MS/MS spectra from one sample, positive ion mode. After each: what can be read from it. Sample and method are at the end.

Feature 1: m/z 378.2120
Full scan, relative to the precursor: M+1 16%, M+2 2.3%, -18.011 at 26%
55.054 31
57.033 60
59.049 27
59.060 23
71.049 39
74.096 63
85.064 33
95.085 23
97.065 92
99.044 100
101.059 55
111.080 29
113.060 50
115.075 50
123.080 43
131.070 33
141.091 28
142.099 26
The ion is C17H32NO8+. Retention 28.6 min. Energy setting: 30.
Peaks: 141.091 C8H13O2+; 131.070 C6H11O3+; 123.080 C8H11O+; 115.075 C6H11O2+; 113.060 C6H9O2+; 111.080 C7H11O+; 101.059 C5H9O2+; 99.044 C5H7O2+; 97.065 C6H9O+; 95.085 C7H11+; 85.064 C5H9O+; 71.049 C4H7O+; 59.049 C3H7O+; 57.033 C3H5O+; 55.054 C4H7+

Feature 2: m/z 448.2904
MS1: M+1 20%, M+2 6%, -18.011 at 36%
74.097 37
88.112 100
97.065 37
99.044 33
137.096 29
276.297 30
Formula only (level 4): ion C22H42NO8+; adduct uncertain. Retention 28.9 min. Energy setting: 30.
Peaks: 137.096 C9H13O+; 99.044 C5H7O2+; 97.065 C6H9O+

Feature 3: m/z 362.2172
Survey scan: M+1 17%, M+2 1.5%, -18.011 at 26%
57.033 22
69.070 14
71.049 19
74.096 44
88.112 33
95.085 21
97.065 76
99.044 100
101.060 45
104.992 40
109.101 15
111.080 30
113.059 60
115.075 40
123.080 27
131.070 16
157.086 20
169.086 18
The ion is C17H32NO7+. Retention 28.6 min. Energy setting: 30.
Peaks: 169.086 C9H13O3+; 157.086 C8H13O3+; 131.070 C6H11O3+; 123.080 C8H11O+; 115.075 C6H11O2+; 113.059 C6H9O2+; 111.080 C7H11O+; 109.101 C8H13+; 101.060 C5H9O2+; 99.044 C5H7O2+; 97.065 C6H9O+; 95.085 C7H11+; 71.049 C4H7O+; 69.070 C5H9+; 57.033 C3H5O+

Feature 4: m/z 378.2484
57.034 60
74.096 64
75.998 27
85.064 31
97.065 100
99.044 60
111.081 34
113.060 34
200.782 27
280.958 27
The ion is C18H36NO7+. Retention 28.6 min. Energy setting: 30.
Peaks: 113.060 C6H9O2+; 111.081 C7H11O+; 99.044 C5H7O2+; 97.065 C6H9O+; 85.064 C5H9O+; 74.096 C4H12N+; 57.034 C3H5O+

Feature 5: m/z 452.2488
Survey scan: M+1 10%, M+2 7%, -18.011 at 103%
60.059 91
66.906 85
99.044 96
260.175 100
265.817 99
No confident match or formula. Retention 28.7 min. Energy setting: 30.

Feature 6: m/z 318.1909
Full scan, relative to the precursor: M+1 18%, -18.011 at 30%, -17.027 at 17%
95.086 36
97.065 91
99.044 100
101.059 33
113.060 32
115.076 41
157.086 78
The ion is C15H28NO6+. Retention 28.5 min. Energy setting: 30.
Peaks: 157.086 C8H13O3+; 115.076 C6H11O2+; 113.060 C6H9O2+; 101.059 C5H9O2+; 99.044 C5H7O2+; 97.065 C6H9O+; 95.086 C7H11+

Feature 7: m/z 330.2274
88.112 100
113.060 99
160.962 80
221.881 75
The ion is C17H32NO5+. Retention 28.8 min. Energy setting: 30.
Peaks: 113.060 C6H9O2+; 88.112 C5H14N+

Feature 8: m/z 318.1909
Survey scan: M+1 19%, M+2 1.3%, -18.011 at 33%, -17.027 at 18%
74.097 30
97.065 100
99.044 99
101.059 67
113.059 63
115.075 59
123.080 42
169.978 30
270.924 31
Tentative composition C15H28NO6+. Retention 28.7 min. Energy setting: 30.
Peaks: 123.080 C8H11O+; 115.075 C6H11O2+; 113.059 C6H9O2+; 101.059 C5H9O2+; 99.044 C5H7O2+; 97.065 C6H9O+

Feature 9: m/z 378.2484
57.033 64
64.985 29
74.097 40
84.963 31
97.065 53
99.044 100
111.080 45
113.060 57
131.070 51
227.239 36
The ion is C18H36NO7+. Retention 28.7 min. Energy setting: 30.
Peaks: 131.070 C6H11O3+; 113.060 C6H9O2+; 111.080 C7H11O+; 99.044 C5H7O2+; 97.065 C6H9O+; 57.033 C3H5O+

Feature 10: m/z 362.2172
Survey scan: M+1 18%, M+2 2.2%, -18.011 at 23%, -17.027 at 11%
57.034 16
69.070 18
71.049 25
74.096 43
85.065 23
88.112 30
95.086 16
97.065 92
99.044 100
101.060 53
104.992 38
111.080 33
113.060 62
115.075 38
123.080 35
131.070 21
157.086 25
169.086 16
The ion is C17H32NO7+. Retention 28.7 min. Energy setting: 30.
Peaks: 169.086 C9H13O3+; 157.086 C8H13O3+; 131.070 C6H11O3+; 123.080 C8H11O+; 115.075 C6H11O2+; 113.060 C6H9O2+; 111.080 C7H11O+; 101.060 C5H9O2+; 99.044 C5H7O2+; 97.065 C6H9O+; 95.086 C7H11+; 85.065 C5H9O+; 71.049 C4H7O+; 69.070 C5H9+; 57.034 C3H5O+

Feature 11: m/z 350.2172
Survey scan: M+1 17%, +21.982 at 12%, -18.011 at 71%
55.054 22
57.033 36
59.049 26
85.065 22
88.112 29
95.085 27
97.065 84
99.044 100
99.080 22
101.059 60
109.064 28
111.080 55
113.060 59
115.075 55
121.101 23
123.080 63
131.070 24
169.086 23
The ion is C16H32NO7+. Retention 28.6 min. Energy setting: 30.
Peaks: 169.086 C9H13O3+; 131.070 C6H11O3+; 123.080 C8H11O+; 121.101 C9H13+; 115.075 C6H11O2+; 113.060 C6H9O2+; 111.080 C7H11O+; 109.064 C7H9O+; 101.059 C5H9O2+; 99.080 C6H11O+; 99.044 C5H7O2+; 97.065 C6H9O+; 95.085 C7H11+; 85.065 C5H9O+; 59.049 C3H7O+; 57.033 C3H5O+; 55.054 C4H7+

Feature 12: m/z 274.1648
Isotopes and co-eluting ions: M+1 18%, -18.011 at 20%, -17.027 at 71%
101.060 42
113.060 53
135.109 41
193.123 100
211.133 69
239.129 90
Likely formula C13H20O5 ([M+NH4]+, ion C13H24NO5+). Retention 28.7 min. Energy setting: 30.
Peaks: 211.133 C12H19O3+ (CH5NO2 lost); 193.123 C12H17O2+ (CH7NO3 lost); 113.060 C6H9O2+; 101.060 C5H9O2+

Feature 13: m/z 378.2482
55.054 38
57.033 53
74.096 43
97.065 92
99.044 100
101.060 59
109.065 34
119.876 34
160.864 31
The ion is C18H36NO7+. Retention 28.5 min. Energy setting: 30.
Peaks: 109.065 C7H9O+; 101.060 C5H9O2+; 99.044 C5H7O2+; 97.065 C6H9O+; 74.096 C4H12N+; 57.033 C3H5O+; 55.054 C4H7+

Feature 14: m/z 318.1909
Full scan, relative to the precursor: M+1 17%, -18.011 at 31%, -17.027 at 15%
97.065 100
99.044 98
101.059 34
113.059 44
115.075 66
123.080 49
Tentative composition C15H28NO6+. Retention 28.8 min. Energy setting: 30.
Peaks: 123.080 C8H11O+; 115.075 C6H11O2+; 113.059 C6H9O2+; 101.059 C5H9O2+; 99.044 C5H7O2+; 97.065 C6H9O+

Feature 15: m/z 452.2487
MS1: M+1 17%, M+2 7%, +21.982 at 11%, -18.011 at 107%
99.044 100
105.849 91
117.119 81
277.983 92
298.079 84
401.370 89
Unknown. Retention 28.6 min. Energy setting: 30.

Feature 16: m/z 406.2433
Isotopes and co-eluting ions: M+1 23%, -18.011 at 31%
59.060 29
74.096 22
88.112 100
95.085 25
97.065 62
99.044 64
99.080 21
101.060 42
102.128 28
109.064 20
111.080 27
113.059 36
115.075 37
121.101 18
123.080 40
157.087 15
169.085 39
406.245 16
Tentative composition C19H36NO8+. Retention 28.6 min. Energy setting: 30.
Peaks: 406.245 C19H36NO8+ precursor; 169.085 C9H13O3+; 157.087 C8H13O3+; 123.080 C8H11O+; 121.101 C9H13+; 115.075 C6H11O2+; 113.059 C6H9O2+; 111.080 C7H11O+; 109.064 C7H9O+; 101.060 C5H9O2+; 99.080 C6H11O+; 99.044 C5H7O2+; 97.065 C6H9O+; 95.085 C7H11+

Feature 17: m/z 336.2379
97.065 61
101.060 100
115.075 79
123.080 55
The ion is C16H34NO6+. Retention 28.6 min. Energy setting: 30.
Peaks: 123.080 C8H11O+; 115.075 C6H11O2+; 101.060 C5H9O2+; 97.065 C6H9O+

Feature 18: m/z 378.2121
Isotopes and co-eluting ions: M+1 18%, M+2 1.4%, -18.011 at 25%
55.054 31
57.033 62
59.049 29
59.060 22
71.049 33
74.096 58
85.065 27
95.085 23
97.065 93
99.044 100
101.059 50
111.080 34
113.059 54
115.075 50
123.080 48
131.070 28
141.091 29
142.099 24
The ion is C17H32NO8+. Retention 28.7 min. Energy setting: 30.
Peaks: 141.091 C8H13O2+; 131.070 C6H11O3+; 123.080 C8H11O+; 115.075 C6H11O2+; 113.059 C6H9O2+; 111.080 C7H11O+; 101.059 C5H9O2+; 99.044 C5H7O2+; 97.065 C6H9O+; 95.085 C7H11+; 85.065 C5H9O+; 71.049 C4H7O+; 59.049 C3H7O+; 57.033 C3H5O+; 55.054 C4H7+

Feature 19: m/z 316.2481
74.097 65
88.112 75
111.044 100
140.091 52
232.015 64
The ion is C17H34NO4+. Retention 28.8 min. Energy setting: 30.
Peaks: 111.044 C6H7O2+; 88.112 C5H14N+; 74.097 C4H12N+

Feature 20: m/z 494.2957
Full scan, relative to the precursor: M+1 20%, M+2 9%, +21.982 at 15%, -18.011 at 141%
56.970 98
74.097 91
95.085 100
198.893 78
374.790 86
Not annotated. Retention 28.6 min. Energy setting: 30.

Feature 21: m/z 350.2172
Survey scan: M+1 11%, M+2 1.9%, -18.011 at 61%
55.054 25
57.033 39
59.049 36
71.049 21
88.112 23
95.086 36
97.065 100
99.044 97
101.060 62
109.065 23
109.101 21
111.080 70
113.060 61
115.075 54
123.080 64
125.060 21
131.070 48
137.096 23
The ion is C16H32NO7+. Retention 28.5 min. Energy setting: 30.
Peaks: 137.096 C9H13O+; 131.070 C6H11O3+; 125.060 C7H9O2+; 123.080 C8H11O+; 115.075 C6H11O2+; 113.060 C6H9O2+; 111.080 C7H11O+; 109.101 C8H13+; 109.065 C7H9O+; 101.060 C5H9O2+; 99.044 C5H7O2+; 97.065 C6H9O+; 95.086 C7H11+; 71.049 C4H7O+; 59.049 C3H7O+; 57.033 C3H5O+; 55.054 C4H7+

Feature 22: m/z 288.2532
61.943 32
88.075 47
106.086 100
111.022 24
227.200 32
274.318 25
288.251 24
[M+H]+ of C16H33NO3: Lauryl diethanolamide, CCCCCCCCCCCC(=O)N(CCO)CCO, or an isomer much like it. Class: Fatty Acyls. Retention 28.7 min. Energy setting: 30.
Chance of each structure for C16H33NO3 [M+H]+: Lauryl diethanolamide, CCCCCCCCCCCC(=O)N(CCO)CCO 15%; something else 85%
Peaks: 288.251 C16H34NO3+ precursor; 227.200 C14H27O2+ (C2H7NO lost); 106.086 C4H12NO2+; 88.075 C4H10NO+

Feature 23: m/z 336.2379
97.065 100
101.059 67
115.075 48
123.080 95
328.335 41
The ion is C16H34NO6+. Retention 28.7 min. Energy setting: 30.
Peaks: 123.080 C8H11O+; 115.075 C6H11O2+; 101.059 C5H9O2+; 97.065 C6H9O+

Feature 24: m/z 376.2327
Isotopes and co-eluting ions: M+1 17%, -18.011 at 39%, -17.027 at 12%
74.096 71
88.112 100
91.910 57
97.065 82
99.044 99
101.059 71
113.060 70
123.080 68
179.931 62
Tentative composition C18H34NO7+. Retention 28.5 min. Energy setting: 30.
Peaks: 123.080 C8H11O+; 113.060 C6H9O2+; 101.059 C5H9O2+; 99.044 C5H7O2+; 97.065 C6H9O+; 88.112 C5H14N+; 74.096 C4H12N+

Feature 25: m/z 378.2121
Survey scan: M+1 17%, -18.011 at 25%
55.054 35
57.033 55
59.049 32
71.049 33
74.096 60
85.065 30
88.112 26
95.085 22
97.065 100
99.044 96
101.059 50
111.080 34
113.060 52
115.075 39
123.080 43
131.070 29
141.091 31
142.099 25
The ion is C17H32NO8+. Retention 28.8 min. Energy setting: 30.
Peaks: 141.091 C8H13O2+; 131.070 C6H11O3+; 123.080 C8H11O+; 115.075 C6H11O2+; 113.060 C6H9O2+; 111.080 C7H11O+; 101.059 C5H9O2+; 99.044 C5H7O2+; 97.065 C6H9O+; 95.085 C7H11+; 85.065 C5H9O+; 71.049 C4H7O+; 59.049 C3H7O+; 57.033 C3H5O+; 55.054 C4H7+

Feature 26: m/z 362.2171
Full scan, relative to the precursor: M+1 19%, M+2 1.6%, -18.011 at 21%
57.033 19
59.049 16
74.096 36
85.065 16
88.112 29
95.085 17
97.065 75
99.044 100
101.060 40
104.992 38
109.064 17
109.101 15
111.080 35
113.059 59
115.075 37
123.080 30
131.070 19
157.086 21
The ion is C17H32NO7+. Retention 28.5 min. Energy setting: 30.
Peaks: 157.086 C8H13O3+; 131.070 C6H11O3+; 123.080 C8H11O+; 115.075 C6H11O2+; 113.059 C6H9O2+; 111.080 C7H11O+; 109.101 C8H13+; 109.064 C7H9O+; 101.060 C5H9O2+; 99.044 C5H7O2+; 97.065 C6H9O+; 95.085 C7H11+; 85.065 C5H9O+; 59.049 C3H7O+; 57.033 C3H5O+

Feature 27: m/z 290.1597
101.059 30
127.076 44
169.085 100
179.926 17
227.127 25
The ion is C13H24NO6+. Retention 28.6 min. Energy setting: 30.
Peaks: 227.127 C12H19O4+ (CH5NO2 lost); 169.085 C9H13O3+; 127.076 C7H11O2+; 101.059 C5H9O2+

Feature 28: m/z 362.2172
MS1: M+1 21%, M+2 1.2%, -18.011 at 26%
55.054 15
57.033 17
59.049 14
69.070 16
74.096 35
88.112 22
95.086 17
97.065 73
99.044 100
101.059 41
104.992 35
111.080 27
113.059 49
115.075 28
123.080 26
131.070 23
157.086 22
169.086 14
The ion is C17H32NO7+. Retention 28.8 min. Energy setting: 30.
Peaks: 169.086 C9H13O3+; 157.086 C8H13O3+; 131.070 C6H11O3+; 123.080 C8H11O+; 115.075 C6H11O2+; 113.059 C6H9O2+; 111.080 C7H11O+; 101.059 C5H9O2+; 99.044 C5H7O2+; 97.065 C6H9O+; 95.086 C7H11+; 69.070 C5H9+; 59.049 C3H7O+; 57.033 C3H5O+; 55.054 C4H7+

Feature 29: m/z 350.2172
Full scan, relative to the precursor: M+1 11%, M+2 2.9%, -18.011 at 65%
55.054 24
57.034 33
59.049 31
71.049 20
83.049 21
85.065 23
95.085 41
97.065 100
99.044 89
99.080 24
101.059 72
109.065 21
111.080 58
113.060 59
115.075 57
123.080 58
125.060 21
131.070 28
The ion is C16H32NO7+. Retention 28.7 min. Energy setting: 30.
Peaks: 131.070 C6H11O3+; 125.060 C7H9O2+; 123.080 C8H11O+; 115.075 C6H11O2+; 113.060 C6H9O2+; 111.080 C7H11O+; 109.065 C7H9O+; 101.059 C5H9O2+; 99.080 C6H11O+; 99.044 C5H7O2+; 97.065 C6H9O+; 95.085 C7H11+; 85.065 C5H9O+; 83.049 C5H7O+; 71.049 C4H7O+; 59.049 C3H7O+; 57.034 C3H5O+; 55.054 C4H7+

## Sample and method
Organism or sample type: Caenorhabditis elegans
Mass spectrometer: Thermo Orbitrap ID-X Tribrid
Medium: NGM plates with OP50, 51 mM NaCl
Genotype: osm-8(dr170) mutant
Material: whole worms (day 1 adults)
Time: day 1 adult
Method: positive mode lipidomics, C18
Sample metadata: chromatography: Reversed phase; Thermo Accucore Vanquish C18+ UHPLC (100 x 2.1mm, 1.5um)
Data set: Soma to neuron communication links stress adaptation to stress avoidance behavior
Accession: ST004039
